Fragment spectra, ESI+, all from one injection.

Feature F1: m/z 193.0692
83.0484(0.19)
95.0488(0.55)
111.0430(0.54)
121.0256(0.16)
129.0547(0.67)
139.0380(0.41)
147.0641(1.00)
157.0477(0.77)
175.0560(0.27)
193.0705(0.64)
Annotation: [M+H]+, C7H12O6, C1(O)CC(O)(C(=O)O)CC(O)C1O, Quinic acid [level 2]. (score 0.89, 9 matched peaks). It comes off at 0.3 min.
Annotated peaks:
- 193.0705 C7H13O6+ precursor
- 157.0477 C7H9O4+ (loss of 2 H2O)
- 147.0641 C6H11O4+ (loss of CH2O2)
- 139.0380 C7H7O3+ (loss of 3 H2O)
- 129.0547 C6H9O3+ (loss of CH2O2 + H2O)
- 111.0430 C6H7O2+ (loss of CH6O4)
- 95.0488 C6H7O+ (loss of CH6O5)
- 83.0484 C5H7O+ (loss of C2H6O5)

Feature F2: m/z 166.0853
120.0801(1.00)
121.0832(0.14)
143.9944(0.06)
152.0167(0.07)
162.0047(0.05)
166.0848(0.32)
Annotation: C9H12NO2+; most likely C9H11NO2 as [M+H]+. No structure assigned. Estimated probability 0.96. It comes off at 0.8 min.
Annotated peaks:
- 166.0848 C9H12NO2+ precursor
- 120.0801 C8H10N+ (loss of CH2O2)
Chance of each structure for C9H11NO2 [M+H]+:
- 0.27 Phenylalanine, NC(Cc1ccccc1)C(=O)O
- 0.03 4,5,6,7-tetrahydro-3H-indole-5-carboxylic acid, O=C(O)C1CCC2=C(CC=N2)C1
- 0.70 other

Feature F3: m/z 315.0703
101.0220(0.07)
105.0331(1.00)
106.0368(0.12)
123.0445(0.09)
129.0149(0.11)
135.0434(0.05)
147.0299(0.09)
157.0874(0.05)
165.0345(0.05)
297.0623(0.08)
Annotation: Composition C13H15O9+; not identified further. This ion alone may not settle the call. Estimated probability 0.97. It comes off at 1.2 min.
Annotated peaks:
- 135.0434 C8H7O2+ (loss of C5H8O7)
- 123.0445 C7H7O2+ (loss of C6H8O7)
- 105.0331 C7H5O+
- 101.0220 C4H5O3+

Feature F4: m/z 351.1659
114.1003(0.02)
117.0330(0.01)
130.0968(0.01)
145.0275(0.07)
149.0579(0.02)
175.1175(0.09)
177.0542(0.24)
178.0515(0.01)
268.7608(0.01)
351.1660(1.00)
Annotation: C16H23N4O5+; most likely C16H22N4O5 as [M+H]+. No structure assigned. Estimated probability 0.94. It comes off at 1.4 min.
Annotated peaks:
- 351.1660 C16H23N4O5+ precursor
- 177.0542 C10H9O3+ (loss of C6H14N4O2)
- 175.1175 C6H15N4O2+ (loss of C10H8O3)
- 145.0275 C9H5O2+
- 130.0968 C5H12N3O+
- 117.0330 C8H5O+
Chance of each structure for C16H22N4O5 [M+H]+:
- 0.20 COc1cc(C=CC(=O)NC(CCCNC(=N)N)C(=O)O)ccc1O (in silico)
- 0.06 COc1ccc(C=CC(=O)NC(CCCN=C(N)N)C(=O)O)cc1O
- 0.74 other

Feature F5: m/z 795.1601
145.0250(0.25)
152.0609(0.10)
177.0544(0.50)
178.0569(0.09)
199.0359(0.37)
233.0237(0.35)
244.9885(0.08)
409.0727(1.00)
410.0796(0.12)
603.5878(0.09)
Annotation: Composition C32H36NaO22+; not identified further. Estimated probability 0.97. It comes off at 1.5 min.
Annotated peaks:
- 244.9885 C6H6NaO9+
- 199.0359 C10H8NaO3+
- 177.0544 C10H9O3+
- 145.0250 C7H6NaO2+

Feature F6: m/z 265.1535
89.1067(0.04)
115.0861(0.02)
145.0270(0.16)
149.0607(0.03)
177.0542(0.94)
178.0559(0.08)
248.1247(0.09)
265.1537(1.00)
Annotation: C14H20N2O3, seen as [M+H]+; assigned to Feruloylputrescine, COc1cc(C=CC(=O)NCCCCN)ccc1O. Likely class: Cinnamic acids and derivatives. Estimated probability 0.99. It comes off at 1.5 min.
Annotated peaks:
- 265.1537 C14H21N2O3+ precursor
- 177.0542 C10H9O3+ feruloyl acylium
- 145.0270 C9H5O2+ (loss of C5H16N2O)
Chance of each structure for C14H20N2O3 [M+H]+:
- 0.99 Feruloylputrescine, COc1cc(C=CC(=O)NCCCCN)ccc1O
- 0.01 other

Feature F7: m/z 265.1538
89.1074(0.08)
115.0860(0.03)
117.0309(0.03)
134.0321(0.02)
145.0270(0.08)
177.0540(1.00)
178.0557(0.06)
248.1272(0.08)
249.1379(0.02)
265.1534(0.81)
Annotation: [M+H]+ of Feruloylputrescine (C14H20N2O3); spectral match. COc1cc(C=CC(=O)NCCCCN)ccc1O. It comes off at 1.5 min.
Annotated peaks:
- 265.1534 C14H21N2O3+ precursor
- 248.1272 C14H18NO3+ (loss of NH3)
- 177.0540 C10H9O3+ feruloyl acylium
- 145.0270 C9H5O2+ (loss of C5H16N2O)
- 115.0860 C5H11N2O+ (piece *C(=O)NCCCCN)
- 89.1074 C4H13N2+ (piece *NCCCCN)

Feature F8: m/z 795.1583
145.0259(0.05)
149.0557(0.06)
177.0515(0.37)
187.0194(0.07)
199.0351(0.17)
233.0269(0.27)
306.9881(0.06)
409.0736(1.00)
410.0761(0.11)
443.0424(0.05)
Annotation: Composition C32H36NaO22+; not identified further. Estimated probability 0.97. It comes off at 1.5 min.
Annotated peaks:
- 199.0351 C10H8NaO3+
- 187.0194 C5H8NaO6+
- 177.0515 C8H10NaO3+
- 149.0557 C7H10NaO2+
- 145.0259 C7H6NaO2+

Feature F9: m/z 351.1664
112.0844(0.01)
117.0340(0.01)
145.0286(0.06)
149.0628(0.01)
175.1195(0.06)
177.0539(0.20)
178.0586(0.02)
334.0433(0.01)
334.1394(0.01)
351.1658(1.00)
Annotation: C16H23N4O5+; most likely C16H22N4O5 as [M+H]+. No structure assigned. Estimated probability 0.99. It comes off at 1.5 min.
Annotated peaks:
- 351.1658 C16H23N4O5+ precursor
- 334.1394 C16H20N3O5+ (loss of NH3)
- 177.0539 C10H9O3+ (loss of C6H14N4O2)
- 145.0286 C9H5O2+
Chance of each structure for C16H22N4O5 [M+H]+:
- 0.20 COc1cc(C=CC(=O)NC(CCCNC(=N)N)C(=O)O)ccc1O (in silico)
- 0.06 COc1ccc(C=CC(=O)NC(CCCN=C(N)N)C(=O)O)cc1O
- 0.74 other

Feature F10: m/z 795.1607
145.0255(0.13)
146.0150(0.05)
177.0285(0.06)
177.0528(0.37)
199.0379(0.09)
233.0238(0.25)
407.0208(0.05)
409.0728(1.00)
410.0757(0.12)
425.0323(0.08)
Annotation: Composition C32H36NaO22+; not identified further. Likely class: Organooxygen compounds. Estimated probability 0.97. It comes off at 1.5 min.
Annotated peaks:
- 199.0379 C12H7O3+
- 145.0255 C7H6NaO2+

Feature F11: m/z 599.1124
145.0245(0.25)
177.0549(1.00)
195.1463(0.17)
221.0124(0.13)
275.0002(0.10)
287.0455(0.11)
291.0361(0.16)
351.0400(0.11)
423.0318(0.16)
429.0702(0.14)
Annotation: Not annotated. It comes off at 1.7 min.

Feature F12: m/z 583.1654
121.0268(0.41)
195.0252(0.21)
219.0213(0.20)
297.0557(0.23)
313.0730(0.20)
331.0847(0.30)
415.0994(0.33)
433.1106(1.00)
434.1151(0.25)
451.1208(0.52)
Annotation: C26H31O15+; most likely C26H30O15 as [M+H]+. No structure assigned. Estimated probability 0.91. It comes off at 1.8 min.
Annotated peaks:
- 451.1208 C21H23O11+ (loss of C5H8O4)
- 433.1106 C21H21O10+ (loss of C5H10O5)
- 415.0994 C21H19O9+ (loss of C5H12O6)
- 331.0847 C10H19O12+
- 313.0730 C10H17O11+
- 121.0268 C7H5O2+

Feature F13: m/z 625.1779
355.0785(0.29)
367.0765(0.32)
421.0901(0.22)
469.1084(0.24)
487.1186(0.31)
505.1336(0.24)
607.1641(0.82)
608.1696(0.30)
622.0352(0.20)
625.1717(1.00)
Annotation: Composition C28H33O16+; not identified further. Estimated probability 0.99. It comes off at 2.0 min.
Annotated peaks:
- 625.1717 C28H33O16+ precursor
- 607.1641 C28H31O15+ (loss of H2O)
- 505.1336 C24H25O12+ (loss of C4H8O4)
- 487.1186 C24H23O11+ (loss of C4H10O5)
- 367.0765 C20H15O7+
- 355.0785 C19H15O7+

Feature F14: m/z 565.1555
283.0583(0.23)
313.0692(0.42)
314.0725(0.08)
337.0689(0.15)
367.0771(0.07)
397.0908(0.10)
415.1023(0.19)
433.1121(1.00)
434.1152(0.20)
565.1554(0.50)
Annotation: Composition C26H29O14+; not identified further. Estimated probability 1.00. It comes off at 2.2 min.
Annotated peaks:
- 565.1554 C26H29O14+ precursor
- 433.1121 C21H21O10+ (loss of C5H8O4)
- 415.1023 C21H19O9+ (loss of C5H10O5)
- 397.0908 C21H17O8+ (loss of C5H12O6)
- 367.0771 C20H15O7+ (loss of C6H14O7)
- 337.0689 C19H13O6+
- 313.0692 C17H13O6+
- 283.0583 C16H11O5+

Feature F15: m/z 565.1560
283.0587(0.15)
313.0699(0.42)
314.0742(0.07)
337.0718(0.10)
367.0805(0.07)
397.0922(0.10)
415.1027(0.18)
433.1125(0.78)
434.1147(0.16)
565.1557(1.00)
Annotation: Composition C26H29O14+; not identified further. Likely class: Flavonoids. Estimated probability 1.00. It comes off at 2.3 min.
Annotated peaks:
- 565.1557 C26H29O14+ precursor
- 433.1125 C21H21O10+ (loss of C5H8O4)
- 397.0922 C21H17O8+ (loss of C5H12O6)
- 367.0805 C20H15O7+ (loss of C6H14O7)
- 337.0718 C19H13O6+
- 313.0699 C17H13O6+
- 283.0587 C16H11O5+

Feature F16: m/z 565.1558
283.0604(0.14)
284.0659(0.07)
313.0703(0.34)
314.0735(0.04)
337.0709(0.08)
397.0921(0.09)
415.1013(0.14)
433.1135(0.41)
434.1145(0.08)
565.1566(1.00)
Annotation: Composition C26H29O14+; not identified further. Estimated probability 1.00. It comes off at 2.3 min.
Annotated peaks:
- 565.1566 C26H29O14+ precursor
- 433.1135 C21H21O10+ (loss of C5H8O4)
- 415.1013 C21H19O9+ (loss of C5H10O5)
- 397.0921 C21H17O8+ (loss of C5H12O6)
- 337.0709 C19H13O6+
- 313.0703 C17H13O6+
- 283.0604 C16H11O5+

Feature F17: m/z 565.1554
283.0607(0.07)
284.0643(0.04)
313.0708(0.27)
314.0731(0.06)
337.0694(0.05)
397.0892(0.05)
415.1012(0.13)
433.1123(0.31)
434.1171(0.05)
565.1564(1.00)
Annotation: Composition C26H29O14+; not identified further. Estimated probability 1.00. It comes off at 2.3 min.
Annotated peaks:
- 565.1564 C26H29O14+ precursor
- 433.1123 C21H21O10+ (loss of C5H8O4)
- 415.1012 C21H19O9+ (loss of C5H10O5)
- 397.0892 C21H17O8+ (loss of C5H12O6)
- 337.0694 C19H13O6+
- 313.0708 C17H13O6+
- 283.0607 C16H11O5+

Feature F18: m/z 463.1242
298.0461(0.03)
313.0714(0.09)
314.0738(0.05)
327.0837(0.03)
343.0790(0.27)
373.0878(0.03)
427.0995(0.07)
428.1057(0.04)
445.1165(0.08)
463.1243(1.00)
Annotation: Composition C22H23O11+; not identified further. Estimated probability 1.00. It comes off at 2.5 min.
Annotated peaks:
- 463.1243 C22H23O11+ precursor
- 427.0995 C22H19O9+ (loss of 2 H2O)
- 373.0878 C19H17O8+ (loss of C3H6O3)
- 343.0790 C18H15O7+ (loss of C4H8O4)
- 327.0837 C18H15O6+ (loss of C4H8O5)
- 313.0714 C17H13O6+ (loss of C5H10O5)

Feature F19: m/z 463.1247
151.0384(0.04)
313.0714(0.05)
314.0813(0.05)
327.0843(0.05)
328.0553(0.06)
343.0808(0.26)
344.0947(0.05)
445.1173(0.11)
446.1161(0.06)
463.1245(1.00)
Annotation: Composition C22H23O11+; not identified further. Likely class: Flavonoids. Estimated probability 0.96. It comes off at 2.5 min.
Annotated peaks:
- 463.1245 C22H23O11+ precursor
- 343.0808 C18H15O7+ (loss of C4H8O4)
- 327.0843 C18H15O6+ (loss of C4H8O5)
- 313.0714 C17H13O6+ (loss of C5H10O5)
- 151.0384 C8H7O3+

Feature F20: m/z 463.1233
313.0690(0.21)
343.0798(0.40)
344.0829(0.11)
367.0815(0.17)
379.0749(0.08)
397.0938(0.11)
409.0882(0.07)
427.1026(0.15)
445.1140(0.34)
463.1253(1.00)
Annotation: Composition C22H23O11+; not identified further. Estimated probability 1.00. It comes off at 2.5 min.
Annotated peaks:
- 463.1253 C22H23O11+ precursor
- 445.1140 C22H21O10+ (loss of H2O)
- 427.1026 C22H19O9+ (loss of 2 H2O)
- 409.0882 C22H17O8+ (loss of 3 H2O)
- 397.0938 C21H17O8+ (loss of CH6O3)
- 367.0815 C20H15O7+ (loss of C2H8O4)
- 343.0798 C18H15O7+ (loss of C4H8O4)
- 313.0690 C17H13O6+ (loss of C5H10O5)

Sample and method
Organism or sample type: Citrus sinensis
Mass spectrometer: maXis 4G
Extract: ethanol (100%)
Material: leaf
Data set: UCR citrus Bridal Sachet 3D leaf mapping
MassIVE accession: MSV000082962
